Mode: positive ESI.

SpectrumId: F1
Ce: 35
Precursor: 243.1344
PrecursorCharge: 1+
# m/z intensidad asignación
1 69.0700 14 C5H9+
2 81.0699 2
3 83.0605 5 C4H7N2+
4 84.0445 16 C4H6NO+
5 86.0966 7 C5H12N+
6 97.0649 6 C6H9O+
7 101.0710 6 C4H9N2O+
8 114.0915 13 C6H12NO+
9 119.0856 2
10 120.0808 4 C8H10N+
11 129.0660 18 C5H9N2O2+
12 130.0500 100 C5H8NO3+
13 131.0535 5
14 132.1021 2
15 147.0763 18 C5H11N2O3+
16 151.0756 2
17 161.0962 6
18 179.1069 5
19 189.0914 3
20 197.1286 4 C10H17N2O2+
Interpretation: Ion C11H19N2O4+, likely [M+H]+ of C11H18N2O4; structure open. Likely class: Carboxylic acids and derivatives. RT = 331 s

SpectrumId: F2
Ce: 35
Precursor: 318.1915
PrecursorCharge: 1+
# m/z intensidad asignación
1 60.0808 40 C3H10N+
2 61.0841 8
3 70.0288 5 C3H4NO+
4 83.0857 19 C6H11+
5 84.0889 9
6 85.0285 85 C4H5O2+
7 86.0318 27
8 88.0394 5 C3H6NO2+
9 93.0701 6 C7H9+
10 111.0804 11 C7H11O+
11 112.0839 14
12 117.0697 5 C9H9+
13 121.0649 8 C8H9O+
14 122.0273 8
15 127.0867 8
16 129.0914 6 C7H13O2+
17 130.0942 6
18 135.0808 13 C9H11O+
19 139.0754 30 C8H11O2+
20 140.0789 25
21 144.1020 7 C7H14NO2+
22 157.0861 90 C8H13O3+
23 158.0896 100
24 159.0919 9
25 163.0756 23 C10H11O2+
26 175.0968 22 C8H15O4+
27 176.0999 22
28 181.0855 14
29 188.0708 21
30 205.0972 7
31 214.1156 8
32 231.1031 5
33 242.1109 16
34 259.1177 11 C12H19O6+
35 260.1215 36
36 261.1235 7
Interpretation: acylcarnitine; CAR 8:1;O2; C15H27NO6; [M+H]+. RT = 331 s

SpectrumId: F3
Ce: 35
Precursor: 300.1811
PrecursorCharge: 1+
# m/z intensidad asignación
1 60.0808 27 C3H10N+
2 69.0699 31 C5H9+
3 79.0544 3
4 85.0285 100 C4H5O2+
5 86.0319 5
6 93.0700 26 C7H9+
7 94.0734 2
8 95.0492 2
9 97.0649 65 C6H9O+
10 98.0682 3
11 109.1012 2
12 111.0808 5 C7H11O+
13 121.0649 12 C8H9O+
14 130.0501 3
15 139.0755 29 C8H11O2+
16 140.0788 3
17 141.0915 3
18 144.1021 9 C7H14NO2+
19 145.0499 4 C6H9O4+
20 173.0447 9 C7H9O5+
21 179.1546 3
22 223.0969 30 C12H15O4+
23 224.1001 3
24 232.1185 14 C10H18NO5+
25 233.1224 2
26 241.1074 7 C12H17O5+
27 300.1810 100 precursor
Interpretation: [M+H]+ of CAR 8:2;O, C15H25NO5 (rule-based lipid annotation). RT = 332 s

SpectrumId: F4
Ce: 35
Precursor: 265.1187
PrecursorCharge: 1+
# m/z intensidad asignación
1 83.0605 3 C4H7N2+
2 84.0445 12 C4H6NO+
3 85.0285 5
4 91.0543 15 C7H7+ benzyl/tropylium
5 101.0711 8 C4H9N2O+
6 102.0550 3 C4H8NO2+
7 129.0660 12 C5H9N2O2+
8 130.0500 100 C5H8NO3+ (*C(CCC(N)=O)C(=O)O)
9 131.0533 5
10 136.0758 13 C8H10NO+ (*NC(=O)Cc1ccccc1)
11 147.0766 22 C5H11N2O3+ (*NC(CCC(N)=O)C(=O)O)
Interpretation: [M+H]+, C13H16N2O4, NC(=O)CCC(NC(=O)Cc1ccccc1)C(=O)O, Phenylacetylglutamine [level 2]. (Carboxylic acids and derivatives). RT = 332 s

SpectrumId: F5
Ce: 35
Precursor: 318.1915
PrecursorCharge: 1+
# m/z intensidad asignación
1 60.0808 34 C3H10N+
2 70.0652 30 C4H8N+
3 83.0856 17 C6H11+
4 85.0285 100 C4H5O2+
5 86.0318 35
6 86.0965 45 C5H12N+
7 88.0394 40 C3H6NO2+
8 93.0700 15 C7H9+
9 107.0856 12 C8H11+
10 117.0700 15 C9H9+
11 121.0650 22 C8H9O+
12 122.0273 37
13 126.0916 21 C7H12NO+
14 127.0867 39
15 132.1019 39 C6H14NO2+
16 135.0806 54 C9H11O+
17 139.0754 28 C8H11O2+
18 140.0789 16
19 153.0914 21 C9H13O2+
20 155.0817 12
21 157.0862 64 C8H13O3+
22 158.0897 64
23 159.0920 11
24 160.0607 17 C6H10NO4+
25 163.0755 98 C10H11O2+
26 175.0967 22 C8H15O4+
27 176.1001 26
28 181.0862 67
29 188.0708 29
30 201.1276 12 C14H17O+
31 214.1153 25
32 219.1385 17 C14H19O2+
33 231.1026 11
34 242.1105 13
35 248.0958 11
36 260.1214 30
Interpretation: Level 3: CAR 8:1;O2 | C15H27NO6 | [M+H]+. The places of the oxygens and of any double bond are not determined. RT = 332 s

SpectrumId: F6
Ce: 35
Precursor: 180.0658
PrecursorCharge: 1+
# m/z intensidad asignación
1 105.0336 100 C7H5O+
2 106.0369 7
3 135.0553 3
Interpretation: Ion formula C9H10NO3+; adduct and structure open. Likely class: Benzene and substituted derivatives. RT = 331 s

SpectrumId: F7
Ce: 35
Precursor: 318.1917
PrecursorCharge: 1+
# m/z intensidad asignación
1 60.0808 35 C3H10N+
2 61.0842 3
3 69.0700 3
4 83.0856 18 C6H11+
5 85.0285 100 C4H5O2+
6 86.0320 4
7 86.0965 14 C5H12N+
8 88.0394 9 C3H6NO2+
9 95.0857 3
10 111.0805 18 C7H11O+
11 119.0856 6 C9H11+
12 125.0600 4
13 126.0222 3
14 126.0914 10 C7H12NO+
15 128.0706 3
16 129.0911 10 C7H13O2+
17 132.1020 7 C6H14NO2+
18 139.0756 41 C8H11O2+
19 140.0788 4
20 144.1020 10 C7H14NO2+
21 155.1182 7
22 157.0861 82 C8H13O3+
23 158.0895 6
24 160.0605 4 C6H10NO4+
25 175.0967 32 C8H15O4+
26 176.1008 3
27 201.1246 6
28 213.1123 33 C11H17O4+
29 214.1156 3
30 219.1382 5 C14H19O2+
31 241.1073 17 C12H17O5+
32 242.1111 4
33 257.0955 5
34 259.1181 27 C12H19O6+
35 260.1214 5
36 318.1916 75 precursor
Interpretation: CAR 8:1;O2, C15H27NO6, [M+H]+; acylcarnitine by its class-specific fragments. RT = 333 s

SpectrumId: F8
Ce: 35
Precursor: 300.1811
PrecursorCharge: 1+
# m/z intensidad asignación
1 60.0808 30 C3H10N+
2 69.0700 31 C5H9+
3 79.0544 2
4 85.0285 100 C4H5O2+
5 86.0320 4
6 93.0700 24 C7H9+
7 95.0493 2
8 97.0649 65 C6H9O+
9 98.0684 3
10 111.0806 5 C7H11O+
11 121.0648 10 C8H9O+
12 139.0754 24 C8H11O2+
13 141.0910 3
14 144.1021 7 C7H14NO2+
15 145.0497 4 C6H9O4+
16 173.0444 7 C7H9O5+
17 223.0968 30 C12H15O4+
18 224.1001 4
19 232.1184 18 C10H18NO5+
20 241.1077 6 C12H17O5+
21 300.1810 92 precursor
Interpretation: Level 3: CAR 8:2;O | C15H25NO5 | [M+H]+. Only the carbons, unsaturation and extra oxygens of the chain are known. RT = 331 s

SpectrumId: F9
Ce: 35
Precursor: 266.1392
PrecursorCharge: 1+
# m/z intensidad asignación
1 56.0496 4 C3H6N+
2 59.0492 13 C3H7O+
3 60.0809 5 C3H10N+
4 83.0604 3
5 84.0445 14 C4H6NO+
6 85.0285 100 C4H5O2+
7 86.0318 3
8 89.0598 35
9 91.0543 14 C7H7+
10 92.0577 12
11 101.0710 9
12 102.0550 3
13 102.0745 4
14 103.0755 4 C5H11O2+
15 105.0338 6 C7H5O+
16 109.0646 2
17 121.0650 4 C8H9O+
18 129.0659 10
19 130.0500 90 C5H8NO3+
20 131.0533 48
21 132.0546 6
22 133.0860 4
23 136.0758 8 C8H10NO+
24 137.0791 11
25 147.0764 16
26 148.0800 11
27 175.1121 3
28 185.0961 3
29 189.0914 4
30 203.1071 6 C13H15O2+
31 207.0655 18 C11H11O4+
32 207.1019 7 C12H15O3+
33 208.0688 3
34 231.1016 5 C14H15O3+
35 248.1278 3
36 266.1389 18 precursor
Interpretation: Ion formula C14H20NO4+; adduct and structure open. RT = 331 s

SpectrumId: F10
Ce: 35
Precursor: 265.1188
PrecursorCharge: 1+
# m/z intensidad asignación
1 83.0605 4 C4H7N2+
2 84.0444 12 C4H6NO+
3 85.0285 12
4 91.0543 16 C7H7+ benzyl/tropylium
5 101.0710 11 C4H9N2O+
6 102.0550 2 C4H8NO2+
7 129.0660 14 C5H9N2O2+
8 130.0499 100 C5H8NO3+ (*C(CCC(N)=O)C(=O)O)
9 131.0534 6
10 136.0758 12 C8H10NO+ (*NC(=O)Cc1ccccc1)
11 147.0765 26 C5H11N2O3+ (*NC(CCC(N)=O)C(=O)O)
12 207.0652 2
Interpretation: Phenylacetylglutamine, C13H16N2O4, [M+H]+, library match (level 2). SMILES NC(=O)CCC(NC(=O)Cc1ccccc1)C(=O)O. Compound class: Carboxylic acids and derivatives. RT = 331 s

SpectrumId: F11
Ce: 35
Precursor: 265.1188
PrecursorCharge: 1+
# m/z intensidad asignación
1 83.0605 4 C4H7N2+
2 84.0445 12 C4H6NO+
3 85.0285 3
4 91.0543 15 C7H7+ benzyl/tropylium
5 101.0711 6 C4H9N2O+
6 102.0550 2 C4H8NO2+
7 129.0660 11 C5H9N2O2+
8 130.0500 100 C5H8NO3+ (*C(CCC(N)=O)C(=O)O)
9 131.0532 5
10 136.0758 12 C8H10NO+ (*NC(=O)Cc1ccccc1)
11 147.0766 18 C5H11N2O3+ (*NC(CCC(N)=O)C(=O)O)
Interpretation: Neutral formula C13H16N2O4 ([M+H]+); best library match Phenylacetylglutamine, SMILES NC(=O)CCC(NC(=O)Cc1ccccc1)C(=O)O. Belongs to Carboxylic acids and derivatives. RT = 333 s

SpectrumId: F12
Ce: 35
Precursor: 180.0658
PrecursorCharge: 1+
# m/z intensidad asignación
1 105.0336 100 C7H5O+
2 106.0369 8
3 135.0555 3
Interpretation: Ion formula C9H10NO3+; adduct and structure open. Likely class: Benzene and substituted derivatives. RT = 332 s

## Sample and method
MS platform: Thermo Orbitrap Exploris 480
Run type: pooled QC
Run details: sample source: Solvent Mixture; chromatography: Reversed phase; ACQUITY UPLC HSS C18 (100 x 2.1mm,1.8um)
Title: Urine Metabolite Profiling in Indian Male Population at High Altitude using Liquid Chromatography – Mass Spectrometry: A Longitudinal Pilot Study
